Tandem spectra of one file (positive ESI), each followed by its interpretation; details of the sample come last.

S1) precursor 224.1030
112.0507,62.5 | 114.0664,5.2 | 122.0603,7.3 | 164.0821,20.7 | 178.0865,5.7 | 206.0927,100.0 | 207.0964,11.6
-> Likely formula C10H13N3O3 ([M+H]+, ion C10H14N3O3+). Elutes at 0.4 min.
Peaks: 206.0927: C10H12N3O2+ (H2O lost); 164.0821: C8H10N3O+ (C2H4O2 lost); 122.0603: C7H8NO+; 114.0664: C4H8N3O+; 112.0507: C4H6N3O+

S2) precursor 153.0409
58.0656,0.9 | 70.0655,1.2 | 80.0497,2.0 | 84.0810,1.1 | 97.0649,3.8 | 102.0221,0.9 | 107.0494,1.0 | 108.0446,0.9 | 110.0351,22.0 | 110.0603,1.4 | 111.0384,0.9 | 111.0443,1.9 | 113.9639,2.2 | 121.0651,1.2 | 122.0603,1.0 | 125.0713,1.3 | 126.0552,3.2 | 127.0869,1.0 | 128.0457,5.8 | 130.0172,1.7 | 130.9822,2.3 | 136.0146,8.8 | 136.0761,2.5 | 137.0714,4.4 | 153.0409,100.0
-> Likely formula C5H4N4O2 ([M+H]+, ion C5H5N4O2+). Elutes at 0.4 min.
Chance of each structure for C5H4N4O2 [M+H]+: Oxypurinol, O=c1nc2[nH][nH]cc-2c(=O)[nH]1 (0.26); 7-hydroxy-1H-purin-6-one, O=c1[nH]cnc2ncn(O)c12 (0.05); 3-hydroxy-7H-purin-6-one, O=c1ncn(O)c2nc[nH]c12 (0.04); other (0.65)
Peaks: 153.0409: C5H5N4O2+ precursor; 110.0351: C4H4N3O+ (HNCO lost)

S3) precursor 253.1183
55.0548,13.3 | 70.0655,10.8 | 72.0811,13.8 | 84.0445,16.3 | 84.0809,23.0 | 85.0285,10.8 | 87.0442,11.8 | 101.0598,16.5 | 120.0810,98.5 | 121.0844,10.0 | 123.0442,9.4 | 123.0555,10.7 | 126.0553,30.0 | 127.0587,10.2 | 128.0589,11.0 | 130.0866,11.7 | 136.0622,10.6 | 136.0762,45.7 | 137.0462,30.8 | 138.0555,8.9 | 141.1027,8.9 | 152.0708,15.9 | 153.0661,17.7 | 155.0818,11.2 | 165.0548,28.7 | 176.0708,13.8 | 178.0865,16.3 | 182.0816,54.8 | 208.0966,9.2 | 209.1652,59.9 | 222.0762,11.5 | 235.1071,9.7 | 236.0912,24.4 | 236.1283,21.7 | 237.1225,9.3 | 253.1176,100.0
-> Likely formula C12H16N2O4 ([M+H]+, ion C12H17N2O4+). Class: Carboxylic acids and derivatives. Elutes at 0.4 min.
Chance of each structure for C12H16N2O4 [M+H]+: CC(N)C(=O)NC(Cc1ccc(O)cc1)C(=O)O (0.30); CNCC(=O)NC(Cc1ccc(O)cc1)C(=O)O (0.08); H-Beta-Ala-Tyr-OH, NCCC(=O)NC(Cc1ccc(O)cc1)C(=O)O (0.05); other (0.57)
Peaks: 253.1176: C12H17N2O4+ precursor; 236.0912: C12H14NO4+ (NH3 lost); 222.0762: C11H12NO4+ (CH5N lost); 208.0966: C11H14NO3+ (CH3NO lost); 182.0816: C9H12NO3+ (C3H5NO lost); 178.0865: C10H12NO2+ (C2H5NO2 lost); 176.0708: C10H10NO2+ (C2H7NO2 lost); 165.0548: C9H9O3+ (C3H8N2O lost); 155.0818: C7H11N2O2+ (C5H6O2 lost); 153.0661: C7H9N2O2+; 152.0708: C8H10NO2+; 141.1027: C7H13N2O+; 138.0555: C7H8NO2+; 136.0762: C8H10NO+; 130.0866: C6H12NO2+; 126.0553: C6H8NO2+; 123.0555: C6H7N2O+; 123.0442: C7H7O2+; 120.0810: C8H10N+; 101.0598: C5H9O2+; 87.0442: C4H7O2+; 85.0285: C4H5O2+; 84.0809: C5H10N+; 84.0445: C4H6NO+; 72.0811: C4H10N+; 70.0655: C4H8N+; 55.0548: C4H7+

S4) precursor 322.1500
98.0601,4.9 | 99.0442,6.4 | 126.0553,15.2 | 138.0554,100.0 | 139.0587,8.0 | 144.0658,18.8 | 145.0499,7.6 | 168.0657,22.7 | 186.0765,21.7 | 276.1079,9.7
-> Likely formula C13H23NO8 ([M+H]+, ion C13H24NO8+). Class: Organooxygen compounds. Elutes at 0.5 min.
Chance of each structure for C13H23NO8 [M+H]+: COC(=O)C(C)OC1C(O)C(CO)OC(OC)C1NC(C)=O (0.30); CC(=O)NC1C(OCCCCC(=O)O)OC(CO)C(O)C1O (0.03); other (0.67)
Peaks: 276.1079: C11H18NO7+ (C2H6O lost); 186.0765: C8H12NO4+; 168.0657: C8H10NO3+; 145.0499: C6H9O4+; 144.0658: C6H10NO3+; 138.0554: C7H8NO2+; 126.0553: C6H8NO2+; 99.0442: C5H7O2+; 98.0601: C5H8NO+

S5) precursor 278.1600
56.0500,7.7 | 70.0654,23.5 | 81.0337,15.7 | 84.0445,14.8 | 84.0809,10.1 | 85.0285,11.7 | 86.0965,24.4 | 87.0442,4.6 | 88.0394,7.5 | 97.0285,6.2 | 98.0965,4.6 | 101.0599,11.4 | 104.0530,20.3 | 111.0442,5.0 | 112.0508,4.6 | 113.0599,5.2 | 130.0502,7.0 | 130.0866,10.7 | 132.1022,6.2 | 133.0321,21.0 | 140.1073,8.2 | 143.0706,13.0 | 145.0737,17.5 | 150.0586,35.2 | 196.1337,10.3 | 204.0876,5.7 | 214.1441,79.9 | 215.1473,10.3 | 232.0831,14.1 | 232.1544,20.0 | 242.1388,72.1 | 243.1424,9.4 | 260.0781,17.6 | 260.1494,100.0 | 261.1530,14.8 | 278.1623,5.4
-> Ion formula probably C12H24NO6+. Elutes at 0.5 min.
Peaks: 278.1623: C12H24NO6+ precursor; 260.1494: C12H22NO5+ (H2O lost); 242.1388: C12H20NO4+ (2 H2O lost); 232.1544: C11H22NO4+ (CH2O2 lost); 214.1441: C11H20NO3+ (CH2O2 + H2O lost); 204.0876: C8H14NO5+ (C4H10O lost); 196.1337: C11H18NO2+ (CH6O4 lost); 143.0706: C7H11O3+; 140.1073: C8H14NO+; 132.1022: C6H14NO2+; 130.0866: C6H12NO2+; 130.0502: C5H8NO3+; 113.0599: C6H9O2+; 111.0442: C6H7O2+; 101.0599: C5H9O2+; 98.0965: C6H12N+; 97.0285: C5H5O2+; 88.0394: C3H6NO2+; 87.0442: C4H7O2+; 86.0965: C5H12N+; 85.0285: C4H5O2+; 84.0809: C5H10N+; 84.0445: C4H6NO+; 81.0337: C5H5O+; 70.0654: C4H8N+; 56.0500: C3H6N+

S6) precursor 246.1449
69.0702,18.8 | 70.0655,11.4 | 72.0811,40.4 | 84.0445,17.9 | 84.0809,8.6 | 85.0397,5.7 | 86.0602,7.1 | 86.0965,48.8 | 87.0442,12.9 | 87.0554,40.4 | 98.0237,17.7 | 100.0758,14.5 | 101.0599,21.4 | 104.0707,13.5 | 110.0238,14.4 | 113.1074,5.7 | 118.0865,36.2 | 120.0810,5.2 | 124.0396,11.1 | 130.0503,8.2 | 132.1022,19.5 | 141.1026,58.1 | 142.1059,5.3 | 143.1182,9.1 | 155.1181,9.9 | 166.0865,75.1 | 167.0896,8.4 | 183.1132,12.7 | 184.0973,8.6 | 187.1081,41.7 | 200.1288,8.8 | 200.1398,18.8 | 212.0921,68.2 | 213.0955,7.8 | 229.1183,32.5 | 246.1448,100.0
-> Likely formula C10H19N3O4 ([M+H]+, ion C10H20N3O4+). Class: Carboxylic acids and derivatives. Elutes at 0.5 min.
Chance of each structure for C10H19N3O4 [M+H]+: Asparaginyl-Isoleucine, CCC(C)C(NC(=O)C(N)CC(N)=O)C(=O)O (0.11); Asn-Leu, CC(C)CC(NC(=O)C(N)CC(N)=O)C(=O)O (0.05); other (0.84)
Peaks: 246.1448: C10H20N3O4+ precursor; 229.1183: C10H17N2O4+ (NH3 lost); 200.1398: C9H18N3O2+ (CH2O2 lost); 187.1081: C8H15N2O3+ (C2H5NO lost); 184.0973: C9H14NO3+ (CH6N2O lost); 183.1132: C9H15N2O2+ (CH5NO2 lost); 166.0865: C9H12NO2+ (CH8N2O2 lost); 155.1181: C8H15N2O+ (C2H5NO3 lost); 143.1182: C7H15N2O+; 141.1026: C7H13N2O+; 132.1022: C6H14NO2+; 130.0503: C5H8NO3+; 124.0396: C6H6NO2+; 120.0810: C8H10N+; 118.0865: C5H12NO2+; 113.1074: C6H13N2+; 110.0238: C5H4NO2+; 104.0707: C4H10NO2+; 101.0599: C5H9O2+; 100.0758: C5H10NO+; 98.0237: C4H4NO2+; 87.0554: C3H7N2O+; 87.0442: C4H7O2+; 86.0965: C5H12N+; 86.0602: C4H8NO+; 85.0397: C3H5N2O+; 84.0809: C5H10N+; 84.0445: C4H6NO+; 72.0811: C4H10N+; 70.0655: C4H8N+; 69.0702: C5H9+

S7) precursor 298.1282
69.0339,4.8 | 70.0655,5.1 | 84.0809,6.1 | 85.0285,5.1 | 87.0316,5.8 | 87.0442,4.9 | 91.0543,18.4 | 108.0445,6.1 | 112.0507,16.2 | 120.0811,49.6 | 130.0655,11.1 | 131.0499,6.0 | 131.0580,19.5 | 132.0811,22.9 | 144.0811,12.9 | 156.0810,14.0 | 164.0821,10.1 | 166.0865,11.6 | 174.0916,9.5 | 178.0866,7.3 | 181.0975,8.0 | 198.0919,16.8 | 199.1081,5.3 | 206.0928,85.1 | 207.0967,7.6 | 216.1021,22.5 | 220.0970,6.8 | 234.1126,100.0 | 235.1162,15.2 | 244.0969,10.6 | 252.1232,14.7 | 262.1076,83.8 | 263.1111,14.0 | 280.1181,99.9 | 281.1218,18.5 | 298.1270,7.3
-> Likely formula C14H19NO6 ([M+H]+, ion C14H20NO6+). Class: Carboxylic acids and derivatives. Elutes at 0.5 min.
Chance of each structure for C14H19NO6 [M+H]+: O=C(O)C(Cc1ccccc1)NCC1(O)OCC(O)C1O (0.24); O=C(O)C(Cc1ccccc1)NCC(=O)C(O)C(O)CO (0.19); other (0.57)
Peaks: 298.1270: C14H20NO6+ precursor; 280.1181: C14H18NO5+ (H2O lost); 262.1076: C14H16NO4+ (2 H2O lost); 252.1232: C13H18NO4+ (CH2O2 lost); 244.0969: C14H14NO3+ (3 H2O lost); 234.1126: C13H16NO3+ (CH2O2 + H2O lost); 220.0970: C12H14NO3+ (C2H6O3 lost); 216.1021: C13H14NO2+ (CH6O4 lost); 198.0919: C13H12NO+; 178.0866: C10H12NO2+; 174.0916: C11H12NO+; 166.0865: C9H12NO2+; 156.0810: C11H10N+; 144.0811: C10H10N+; 132.0811: C9H10N+; 131.0499: C9H7O+; 130.0655: C9H8N+; 120.0811: C8H10N+; 108.0445: C6H6NO+; 91.0543: C7H7+; 87.0442: C4H7O2+; 85.0285: C4H5O2+; 84.0809: C5H10N+; 70.0655: C4H8N+; 69.0339: C4H5O+

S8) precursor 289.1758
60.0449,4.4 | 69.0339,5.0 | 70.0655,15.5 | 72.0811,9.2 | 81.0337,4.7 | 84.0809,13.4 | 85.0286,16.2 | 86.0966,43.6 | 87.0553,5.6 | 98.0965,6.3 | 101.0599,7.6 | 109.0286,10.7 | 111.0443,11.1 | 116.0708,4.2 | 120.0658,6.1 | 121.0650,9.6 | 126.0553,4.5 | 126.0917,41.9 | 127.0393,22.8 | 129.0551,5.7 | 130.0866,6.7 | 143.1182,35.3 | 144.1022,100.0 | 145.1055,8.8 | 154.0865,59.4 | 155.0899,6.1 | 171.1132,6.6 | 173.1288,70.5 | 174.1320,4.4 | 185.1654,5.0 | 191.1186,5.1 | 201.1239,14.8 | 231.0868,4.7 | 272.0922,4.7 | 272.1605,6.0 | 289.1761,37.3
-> Likely formula C13H24N2O5 ([M+H]+, ion C13H25N2O5+). Class: Carboxylic acids and derivatives. Elutes at 0.6 min.
Peaks: 289.1761: C13H25N2O5+ precursor; 201.1239: C9H17N2O3+ (C4H8O2 lost); 191.1186: C11H15N2O+ (C2H10O4 lost); 185.1654: C10H21N2O+; 173.1288: C8H17N2O2+; 171.1132: C8H15N2O2+; 154.0865: C8H12NO2+; 144.1022: C7H14NO2+; 143.1182: C7H15N2O+; 130.0866: C6H12NO2+; 129.0551: C6H9O3+; 127.0393: C6H7O3+; 126.0917: C7H12NO+; 126.0553: C6H8NO2+; 121.0650: C8H9O+; 120.0658: C4H10NO3+; 116.0708: C5H10NO2+; 111.0443: C6H7O2+; 109.0286: C6H5O2+; 101.0599: C5H9O2+; 98.0965: C6H12N+; 87.0553: C3H7N2O+; 86.0966: C5H12N+; 85.0286: C4H5O2+; 84.0809: C5H10N+; 81.0337: C5H5O+; 72.0811: C4H10N+; 70.0655: C4H8N+; 69.0339: C4H5O+; 60.0449: C2H6NO+

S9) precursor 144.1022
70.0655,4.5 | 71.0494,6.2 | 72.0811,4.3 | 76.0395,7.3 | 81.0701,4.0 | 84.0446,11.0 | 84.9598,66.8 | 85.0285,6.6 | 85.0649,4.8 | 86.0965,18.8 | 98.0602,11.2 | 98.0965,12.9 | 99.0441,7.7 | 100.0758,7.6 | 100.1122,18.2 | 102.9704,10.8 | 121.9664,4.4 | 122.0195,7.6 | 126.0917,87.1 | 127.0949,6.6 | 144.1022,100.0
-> Composition C7H14NO2+; not identified further. May be an in-source fragment of S8. Elutes at 0.6 min.
Peaks: 144.1022: C7H14NO2+ precursor; 126.0917: C7H12NO+ (H2O lost); 100.1122: C6H14N+ (CO2 lost); 100.0758: C5H10NO+ (C2H4O lost); 99.0441: C5H7O2+ (C2H7N lost); 98.0965: C6H12N+ (CH2O2 lost); 98.0602: C5H8NO+ (C2H6O lost); 86.0965: C5H12N+ (C2H2O2 lost); 85.0649: C5H9O+ (C2H5NO lost); 85.0285: C4H5O2+ (C3H9N lost); 84.0446: C4H6NO+ (C3H8O lost); 81.0701: C6H9+ (CH5NO2 lost); 76.0395: C2H6NO2+ (C5H8 lost); 72.0811: C4H10N+ (C3H4O2 lost); 71.0494: C4H7O+ (C3H7NO lost); 70.0655: C4H8N+ (C3H6O2 lost)

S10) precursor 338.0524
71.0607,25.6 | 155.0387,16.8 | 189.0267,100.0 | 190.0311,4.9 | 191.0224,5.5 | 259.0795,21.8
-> [M+H]+ of C8H15N7O2S3: famotidine, NC(N)=Nc1nc(CSCCC(N)=NS(N)(=O)=O)cs1. Class: Azoles. Elutes at 0.6 min.
Chance of each structure for C8H15N7O2S3 [M+H]+: famotidine, NC(N)=Nc1nc(CSCCC(N)=NS(N)(=O)=O)cs1 (0.95); other (0.05)
Peaks: 259.0795: C8H15N6S2+ from *N=C(N)CCSCc1csc(N=C(N)N)n1; 189.0267: C5H9N4S2+ from *SCc1csc(N=C(N)N)n1; 155.0387: C5H7N4S+ from *Cc1csc(N=C(N)N)n1; 71.0607: C3H7N2+

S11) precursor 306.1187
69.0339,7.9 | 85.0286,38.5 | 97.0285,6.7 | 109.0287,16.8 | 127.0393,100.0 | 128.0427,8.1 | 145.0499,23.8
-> Composition C12H20NO8+; not identified further. Class: Organooxygen compounds. Elutes at 0.6 min.
Peaks: 145.0499: C6H9O4+; 127.0393: C6H7O3+; 109.0287: C6H5O2+; 97.0285: C5H5O2+; 85.0286: C4H5O2+; 69.0339: C4H5O+

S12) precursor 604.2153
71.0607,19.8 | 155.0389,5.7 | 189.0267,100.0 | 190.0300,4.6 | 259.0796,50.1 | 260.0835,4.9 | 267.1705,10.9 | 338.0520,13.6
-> Unknown. Elutes at 0.7 min.

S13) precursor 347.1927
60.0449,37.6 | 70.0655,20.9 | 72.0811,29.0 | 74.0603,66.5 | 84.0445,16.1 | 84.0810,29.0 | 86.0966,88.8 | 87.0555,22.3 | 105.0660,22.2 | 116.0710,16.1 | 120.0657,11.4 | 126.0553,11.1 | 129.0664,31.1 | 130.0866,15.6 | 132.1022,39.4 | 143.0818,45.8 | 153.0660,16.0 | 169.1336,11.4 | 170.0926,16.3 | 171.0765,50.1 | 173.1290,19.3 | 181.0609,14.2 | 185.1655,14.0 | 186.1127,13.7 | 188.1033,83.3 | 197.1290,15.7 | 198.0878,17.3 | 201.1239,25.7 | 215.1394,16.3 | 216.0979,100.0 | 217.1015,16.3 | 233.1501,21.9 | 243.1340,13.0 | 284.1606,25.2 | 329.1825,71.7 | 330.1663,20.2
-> Likely formula C14H26N4O6 ([M+H]+, ion C14H27N4O6+). Elutes at 0.7 min.
Peaks: 330.1663: C14H24N3O6+ (NH3 lost); 329.1825: C14H25N4O5+ (H2O lost); 284.1606: C13H22N3O4+ (CH5NO2 lost); 243.1340: C11H19N2O4+; 233.1501: C10H21N2O4+; 216.0979: C8H14N3O4+; 215.1394: C10H19N2O3+; 201.1239: C9H17N2O3+; 198.0878: C8H12N3O3+; 197.1290: C10H17N2O2+; 188.1033: C7H14N3O3+; 186.1127: C9H16NO3+; 185.1655: C10H21N2O+; 181.0609: C8H9N2O3+; 173.1290: C8H17N2O2+; 171.0765: C7H11N2O3+; 170.0926: C7H12N3O2+; 169.1336: C9H17N2O+; 153.0660: C7H9N2O2+; 143.0818: C6H11N2O2+; 132.1022: C6H14NO2+; 130.0866: C6H12NO2+; 129.0664: C5H9N2O2+; 126.0553: C6H8NO2+; 120.0657: C4H10NO3+; 116.0710: C5H10NO2+; 105.0660: C3H9N2O2+; 87.0555: C3H7N2O+; 86.0966: C5H12N+; 84.0810: C5H10N+; 84.0445: C4H6NO+; 74.0603: C3H8NO+; 72.0811: C4H10N+; 70.0655: C4H8N+; 60.0449: C2H6NO+

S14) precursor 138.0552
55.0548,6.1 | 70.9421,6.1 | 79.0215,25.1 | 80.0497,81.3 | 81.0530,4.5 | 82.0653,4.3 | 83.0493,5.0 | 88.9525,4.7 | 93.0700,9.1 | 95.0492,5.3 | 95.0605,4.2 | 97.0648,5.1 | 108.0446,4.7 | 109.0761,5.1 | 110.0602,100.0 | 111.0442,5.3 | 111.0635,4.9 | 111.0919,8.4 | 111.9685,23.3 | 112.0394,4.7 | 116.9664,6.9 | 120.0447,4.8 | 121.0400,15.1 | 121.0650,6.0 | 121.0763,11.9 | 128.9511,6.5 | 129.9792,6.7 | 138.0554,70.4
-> Composition C7H8NO2+; not identified further. Elutes at 0.7 min.
Peaks: 138.0554: C7H8NO2+ precursor; 120.0447: C7H6NO+ (H2O lost); 112.0394: C5H6NO2+ (C2H2 lost); 111.0442: C6H7O2+ (HCN lost); 110.0602: C6H8NO+ (CO lost); 108.0446: C6H6NO+ (CH2O lost); 95.0492: C6H7O+ (HNCO lost); 83.0493: C5H7O+ (C2HNO lost); 82.0653: C5H8N+ (C2O2 lost); 80.0497: C5H6N+ (C2H2O2 lost); 55.0548: C4H7+ (C3HNO2 lost)

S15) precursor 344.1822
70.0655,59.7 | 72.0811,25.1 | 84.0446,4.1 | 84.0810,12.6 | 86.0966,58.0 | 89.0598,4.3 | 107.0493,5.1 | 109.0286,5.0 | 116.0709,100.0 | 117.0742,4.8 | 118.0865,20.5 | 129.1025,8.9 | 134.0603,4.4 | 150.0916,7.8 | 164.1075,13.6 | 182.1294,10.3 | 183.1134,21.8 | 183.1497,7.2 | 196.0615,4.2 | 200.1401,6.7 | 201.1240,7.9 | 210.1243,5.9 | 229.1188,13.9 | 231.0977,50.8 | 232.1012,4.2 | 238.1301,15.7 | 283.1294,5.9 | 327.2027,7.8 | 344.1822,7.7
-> Likely formula C15H25N3O6 ([M+H]+, ion C15H26N3O6+). Class: Polypeptides. Elutes at 0.8 min.
Chance of each structure for C15H25N3O6 [M+H]+: Ile-Asp-Pro, CCC(C)C(N)C(=O)NC(CC(=O)O)C(=O)N1CCCC1C(=O)O (0.49); Leu-Asp-Pro, CC(C)CC(N)C(=O)NC(CC(=O)O)C(=O)N1CCCC1C(=O)O (0.11); other (0.40)
Peaks: 344.1822: C15H26N3O6+ precursor; 283.1294: C13H19N2O5+ (C2H7NO lost); 231.0977: C9H15N2O5+; 229.1188: C10H17N2O4+; 210.1243: C10H16N3O2+; 201.1240: C9H17N2O3+; 200.1401: C9H18N3O2+; 196.0615: C9H10NO4+; 183.1497: C10H19N2O+; 183.1134: C9H15N2O2+; 182.1294: C9H16N3O+; 164.1075: C10H14NO+; 150.0916: C9H12NO+; 134.0603: C8H8NO+; 129.1025: C6H13N2O+; 118.0865: C5H12NO2+; 116.0709: C5H10NO2+; 109.0286: C6H5O2+; 107.0493: C7H7O+; 89.0598: C4H9O2+; 86.0966: C5H12N+; 84.0810: C5H10N+; 84.0446: C4H6NO+; 72.0811: C4H10N+; 70.0655: C4H8N+

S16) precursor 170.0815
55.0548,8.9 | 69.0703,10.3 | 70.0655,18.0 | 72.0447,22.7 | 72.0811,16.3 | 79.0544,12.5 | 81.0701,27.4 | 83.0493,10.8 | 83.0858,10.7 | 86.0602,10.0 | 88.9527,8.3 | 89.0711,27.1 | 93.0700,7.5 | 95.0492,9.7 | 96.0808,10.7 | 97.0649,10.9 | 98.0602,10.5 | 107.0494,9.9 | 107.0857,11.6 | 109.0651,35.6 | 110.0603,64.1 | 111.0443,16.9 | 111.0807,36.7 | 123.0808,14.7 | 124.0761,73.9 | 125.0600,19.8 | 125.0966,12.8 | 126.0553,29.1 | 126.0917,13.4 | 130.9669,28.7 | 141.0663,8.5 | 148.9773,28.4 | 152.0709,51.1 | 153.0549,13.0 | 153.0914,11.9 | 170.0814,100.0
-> Composition C8H12NO3+; not identified further. Elutes at 0.8 min.
Peaks: 170.0814: C8H12NO3+ precursor; 153.0549: C8H9O3+ (NH3 lost); 152.0709: C8H10NO2+ (H2O lost); 126.0917: C7H12NO+ (CO2 lost); 126.0553: C6H8NO2+ (C2H4O lost); 125.0600: C7H9O2+ (CH3NO lost); 124.0761: C7H10NO+ (CH2O2 lost); 111.0807: C7H11O+ (CHNO2 lost); 111.0443: C6H7O2+ (C2H5NO lost); 110.0603: C6H8NO+ (C2H4O2 lost); 109.0651: C7H9O+ (CH3NO2 lost); 107.0494: C7H7O+ (CH5NO2 lost); 98.0602: C5H8NO+ (C3H4O2 lost); 97.0649: C6H9O+ (C2H3NO2 lost); 96.0808: C6H10N+ (C2H2O3 lost); 95.0492: C6H7O+ (C2H5NO2 lost); 93.0700: C7H9+ (CH3NO3 lost); 86.0602: C4H8NO+ (C4H4O2 lost); 83.0858: C6H11+ (C2HNO3 lost); 83.0493: C5H7O+ (C3H5NO2 lost); 81.0701: C6H9+ (C2H3NO3 lost); 79.0544: C6H7+ (C2H5NO3 lost); 72.0811: C4H10N+ (C4H2O3 lost); 72.0447: C3H6NO+ (C5H6O2 lost); 70.0655: C4H8N+; 69.0703: C5H9+; 55.0548: C4H7+

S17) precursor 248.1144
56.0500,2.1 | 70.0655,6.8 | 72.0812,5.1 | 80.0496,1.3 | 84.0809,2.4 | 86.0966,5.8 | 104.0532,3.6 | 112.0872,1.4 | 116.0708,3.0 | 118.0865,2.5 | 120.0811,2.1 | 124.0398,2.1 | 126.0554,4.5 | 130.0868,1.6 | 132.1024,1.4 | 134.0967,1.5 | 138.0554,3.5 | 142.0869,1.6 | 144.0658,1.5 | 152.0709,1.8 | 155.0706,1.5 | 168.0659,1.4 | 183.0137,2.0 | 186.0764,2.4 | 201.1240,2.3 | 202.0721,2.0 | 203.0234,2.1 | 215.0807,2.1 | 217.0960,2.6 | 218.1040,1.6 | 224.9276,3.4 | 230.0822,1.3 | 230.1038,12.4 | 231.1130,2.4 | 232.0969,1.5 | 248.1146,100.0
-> Likely formula C11H13N5O2 ([M+H]+, ion C11H14N5O2+). Elutes at 0.8 min.
Chance of each structure: Galidesivir, N=c1[nH]cnc2c(C3NC(CO)C(O)C3O)c[nH]c12 as [M+H-H2O]+ (0.07); NC1=NC2(O)CCCN3C(=O)c4cccn4C32N1 as [M+H]+ (0.03); other (0.90)
Peaks: 248.1146: C11H14N5O2+ precursor; 230.1038: C11H12N5O+ (H2O lost); 218.1040: C10H12N5O+ (CH2O lost); 217.0960: C10H11N5O+•; 215.0807: C10H9N5O+•; 202.0721: C9H8N5O+ (C2H6O lost); 152.0709: C8H10NO2+ (C3H4N4 lost); 142.0869: C7H12NO2+; 138.0554: C7H8NO2+; 134.0967: C9H12N+; 126.0554: C6H8NO2+; 124.0398: C6H6NO2+; 120.0811: C8H10N+; 116.0708: C5H10NO2+; 112.0872: C5H10N3+; 84.0809: C5H10N+; 80.0496: C5H6N+; 72.0812: C4H10N+; 70.0655: C4H8N+; 56.0500: C3H6N+

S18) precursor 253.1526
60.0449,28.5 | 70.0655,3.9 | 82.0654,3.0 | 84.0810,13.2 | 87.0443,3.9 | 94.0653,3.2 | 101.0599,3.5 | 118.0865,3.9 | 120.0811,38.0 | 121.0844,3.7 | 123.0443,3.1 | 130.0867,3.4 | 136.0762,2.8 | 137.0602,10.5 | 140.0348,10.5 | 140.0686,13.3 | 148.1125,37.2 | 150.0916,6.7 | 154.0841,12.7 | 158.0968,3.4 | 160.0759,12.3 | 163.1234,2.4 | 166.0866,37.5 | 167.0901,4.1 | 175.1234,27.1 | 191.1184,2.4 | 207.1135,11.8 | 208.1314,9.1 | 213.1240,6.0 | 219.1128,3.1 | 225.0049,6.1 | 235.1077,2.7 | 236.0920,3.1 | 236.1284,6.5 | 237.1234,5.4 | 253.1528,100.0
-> Likely formula C11H22N2O3 ([M+Na]+, ion C11H22N2NaO3+). Class: Carboxylic acids and derivatives. Elutes at 0.8 min.
Chance of each structure for C11H22N2O3 [M+Na]+: ValylIsoleucine, CCC(C)C(NC(=O)C(N)C(C)C)C(=O)O (0.05); Valylleucine, CC(C)CC(NC(=O)C(N)C(C)C)C(=O)O (0.04); H-Ile-Val-OH, CCC(C)C(N)C(=O)NC(C(=O)O)C(C)C (0.03); Leucylvaline, CC(C)CC(N)C(=O)NC(C(=O)O)C(C)C (0.03); other (0.85)
Peaks: 253.1528: C11H22N2NaO3+ precursor; 208.1314: C10H19NNaO2+ (CH3NO lost); 175.1234: C11H15N2+ (H7NaO3 lost); 166.0866: C9H12NO2+ (C2H10NNaO lost); 163.1234: C10H15N2+ (CH7NaO3 lost); 158.0968: C11H12N+ (H10NNaO3 lost); 154.0841: C6H13NNaO2+ (C5H9NO lost); 150.0916: C9H12NO+; 148.1125: C10H14N+; 140.0686: C5H11NNaO2+; 137.0602: C8H9O2+; 136.0762: C8H10NO+; 130.0867: C6H12NO2+; 123.0443: C7H7O2+; 120.0811: C8H10N+; 118.0865: C5H12NO2+; 101.0599: C5H9O2+; 94.0653: C6H8N+; 87.0443: C4H7O2+; 84.0810: C5H10N+; 82.0654: C5H8N+; 70.0655: C4H8N+; 60.0449: C2H6NO+
